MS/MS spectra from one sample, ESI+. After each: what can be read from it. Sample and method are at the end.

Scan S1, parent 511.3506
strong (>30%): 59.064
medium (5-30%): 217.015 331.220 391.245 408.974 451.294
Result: Unknown. Elutes at 3.3 min.

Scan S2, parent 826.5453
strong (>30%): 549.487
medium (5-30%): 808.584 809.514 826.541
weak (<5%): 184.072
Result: Lipid PI 32:1 (C41H77O13P, [M+NH4]+); chains and positions are not fixed. Elutes at 5.1 min.
Fragment ions: 826.541 precursor; 809.514 C41H78O13P+; 549.487 C35H65O4+

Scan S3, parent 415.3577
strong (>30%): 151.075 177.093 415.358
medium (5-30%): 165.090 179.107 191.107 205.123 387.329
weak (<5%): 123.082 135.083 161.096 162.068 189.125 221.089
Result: Ion formula C28H47O2+; adduct and structure open. Elutes at 5.1 min.
Fragment ions: 415.358 precursor; 387.329 C26H43O2+; 205.123 C13H17O2+; 191.107 C12H15O2+; 179.107 C11H15O2+; 177.093 C11H13O2+; 161.096 C11H13O+; 151.075 C9H11O2+; 123.082 C8H11O+
Ranked candidates for C28H46O2 [M+H]+: CC(C)=CCCC(C)CCCC(C)CCCC1(C)CCc2cc(O)c(C)c(C)c2O1: 15%; CC(C)=CCCC(C)CCCC(C)CCCC1(C)CCc2c(C)c(O)cc(C)c2O1: 7%; none of these: 78%

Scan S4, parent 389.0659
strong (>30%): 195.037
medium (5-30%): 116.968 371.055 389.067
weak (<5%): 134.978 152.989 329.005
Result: No annotation. Elutes at 5.6 min.

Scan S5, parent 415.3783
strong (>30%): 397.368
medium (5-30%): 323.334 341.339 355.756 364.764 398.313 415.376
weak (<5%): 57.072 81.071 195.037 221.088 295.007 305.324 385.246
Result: Ion formula C25H51O4+; adduct and structure open. This ion alone may not settle the call. Elutes at 5.6 min.
Fragment ions: 415.376 precursor; 397.368 C25H49O3+

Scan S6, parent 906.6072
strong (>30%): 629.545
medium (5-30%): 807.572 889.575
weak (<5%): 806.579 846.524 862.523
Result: Likely formula C47H85O13P ([M+NH4]+, ion C47H89NO13P+). Elutes at 6.2 min.

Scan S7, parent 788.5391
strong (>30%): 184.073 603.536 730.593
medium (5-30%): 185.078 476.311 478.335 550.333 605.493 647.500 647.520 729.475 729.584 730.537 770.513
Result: Precursor ion composition C42H79NO10P+; no structure assigned. Elutes at 6.2 min.
Fragment ions: 730.537 C40H77NO8P+; 729.475 C39H70O10P+; 647.520 C40H72O4P+; 647.500 C36H72O7P+; 603.536 C39H71O4+; 184.073 C5H15NO4P+

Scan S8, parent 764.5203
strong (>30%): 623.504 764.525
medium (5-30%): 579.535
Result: Ion formula C43H75NO8P+; adduct and structure open. Elutes at 6.4 min.
Fragment ions: 764.525 precursor; 623.504 C41H67O4+; 579.535 C37H71O4+

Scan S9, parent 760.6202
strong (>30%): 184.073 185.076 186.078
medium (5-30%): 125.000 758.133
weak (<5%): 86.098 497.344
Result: [M+H]+ of PC O-35:1, C43H86NO7P (rule-based lipid annotation). Elutes at 6.4 min.
Fragment ions: 184.073 C5H15NO4P+; 125.000 C2H6O4P+

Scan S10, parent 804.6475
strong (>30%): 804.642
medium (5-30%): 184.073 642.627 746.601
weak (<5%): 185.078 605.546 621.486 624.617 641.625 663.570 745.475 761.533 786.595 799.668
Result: PC 37:0, C45H90NO8P, [M+H]+; phosphatidylcholine by its class-specific fragments. Only the total of carbons and double bonds is known. Elutes at 7.7 min.
Fragment ions: 804.642 precursor; 663.570 C38H80O6P+; 641.625 C44H81O2+; 621.486 C34H70O7P+; 184.073 C5H15NO4P+

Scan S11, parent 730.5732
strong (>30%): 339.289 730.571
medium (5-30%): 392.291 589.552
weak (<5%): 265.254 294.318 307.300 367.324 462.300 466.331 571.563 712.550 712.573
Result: Ion formula C41H81NO7P+; adduct and structure open. Elutes at 7.8 min.
Fragment ions: 730.571 precursor; 462.300 C23H45NO6P+; 392.291 C24H40O4+•; 339.289 C21H39O3+; 307.300 C21H39O+

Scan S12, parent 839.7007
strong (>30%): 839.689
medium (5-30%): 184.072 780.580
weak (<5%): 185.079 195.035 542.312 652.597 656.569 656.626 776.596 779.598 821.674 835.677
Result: Fragments are those of a sphingomyelin. Mass fits SM 44:3;O2, C49H95N2O6P, as [M+H]+. Only the total of carbons and double bonds is known. Elutes at 8.0 min.

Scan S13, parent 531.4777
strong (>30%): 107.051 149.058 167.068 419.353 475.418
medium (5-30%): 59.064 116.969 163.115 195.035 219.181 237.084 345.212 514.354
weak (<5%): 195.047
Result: Ion formula C35H63O3+; adduct and structure open. This ion alone may not settle the call. Elutes at 8.3 min.
Fragment ions: 475.418 C31H55O3+; 419.353 C27H47O3+

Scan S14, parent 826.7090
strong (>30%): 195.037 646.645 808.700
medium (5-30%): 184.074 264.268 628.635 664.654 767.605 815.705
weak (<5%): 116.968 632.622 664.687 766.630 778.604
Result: Likely formula C49H95NO8 ([M+H]+, ion C49H96NO8+). Elutes at 8.7 min.
Fragment ions: 808.700 C49H94NO7+; 646.645 C47H82+•; 264.268 C18H34N+; 184.074 C9H12O4+•

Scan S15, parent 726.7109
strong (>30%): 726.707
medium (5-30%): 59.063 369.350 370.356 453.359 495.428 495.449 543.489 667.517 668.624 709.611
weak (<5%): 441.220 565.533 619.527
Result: Level 4: C49H92NO2+. Elutes at 8.8 min.

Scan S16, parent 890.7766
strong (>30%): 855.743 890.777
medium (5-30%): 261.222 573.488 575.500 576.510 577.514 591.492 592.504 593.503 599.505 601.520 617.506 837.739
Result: Likely formula C55H100O7 ([M+NH4]+, ion C55H104NO7+). Elutes at 9.4 min.
Fragment ions: 890.777 precursor; 855.743 C55H99O6+; 837.739 C55H97O5+; 601.520 C39H69O4+; 573.488 C37H65O4+; 261.222 C18H29O+

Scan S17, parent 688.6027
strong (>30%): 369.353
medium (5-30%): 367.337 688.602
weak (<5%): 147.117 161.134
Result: [M+NH4]+ of CE 20:5, C47H74O2 (rule-based lipid annotation). Elutes at 10.5 min.
Fragment ions: 688.602 precursor; 369.353 C27H45+; 367.337 C27H43+

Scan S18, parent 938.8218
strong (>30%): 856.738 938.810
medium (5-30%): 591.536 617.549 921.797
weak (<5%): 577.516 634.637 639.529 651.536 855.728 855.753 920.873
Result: Ion formula C60H108NO6+; adduct and structure open. Elutes at 10.6 min.
Fragment ions: 938.810 precursor; 921.797 C60H105O6+; 856.738 C54H98NO6+; 651.536 C43H71O4+; 617.549 C40H73O4+; 591.536 C38H71O4+

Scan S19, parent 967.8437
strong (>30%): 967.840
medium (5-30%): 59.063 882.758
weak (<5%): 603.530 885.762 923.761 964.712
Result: Ion formula C61H111N2O6+; adduct and structure open. This ion alone may not settle the call. Elutes at 10.6 min.
Fragment ions: 967.840 precursor; 885.762 C55H101N2O6+; 882.758 C56H100NO6+; 603.530 C34H71N2O6+

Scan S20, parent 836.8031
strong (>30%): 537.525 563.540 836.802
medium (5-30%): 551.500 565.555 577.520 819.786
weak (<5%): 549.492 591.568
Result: TG O-50:1, C53H102O5, [M+NH4]+ (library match). Sum composition; the individual chains are not resolved. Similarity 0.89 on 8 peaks. Elutes at 11.1 min.
Fragment ions: 836.802 precursor; 819.786 C53H103O5+; 565.555 C37H73O3+; 563.540 C37H71O3+; 537.525 C35H69O3+

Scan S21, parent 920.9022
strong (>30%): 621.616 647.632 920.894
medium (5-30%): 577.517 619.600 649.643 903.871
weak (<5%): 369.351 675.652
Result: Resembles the [M+NH4]+ spectrum of TG O-58:2 (m/z 946.9161); the precursor differs by -C2H2. Likely C59H114O5, observed as [M+NH4]+. Reads as C2H2 fewer. The scaffold is a hypothesis. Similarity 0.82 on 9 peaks. Elutes at 11.8 min.
Fragment ions: 920.894 precursor; 903.871 C59H115O5+; 647.632 C43H83O3+; 619.600 C41H79O3+

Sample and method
Organism or sample type: Homo sapiens
Method: positive mode QTOF
Material: fasted plasma
Clinical group: bipolar disorder (type I)
Project: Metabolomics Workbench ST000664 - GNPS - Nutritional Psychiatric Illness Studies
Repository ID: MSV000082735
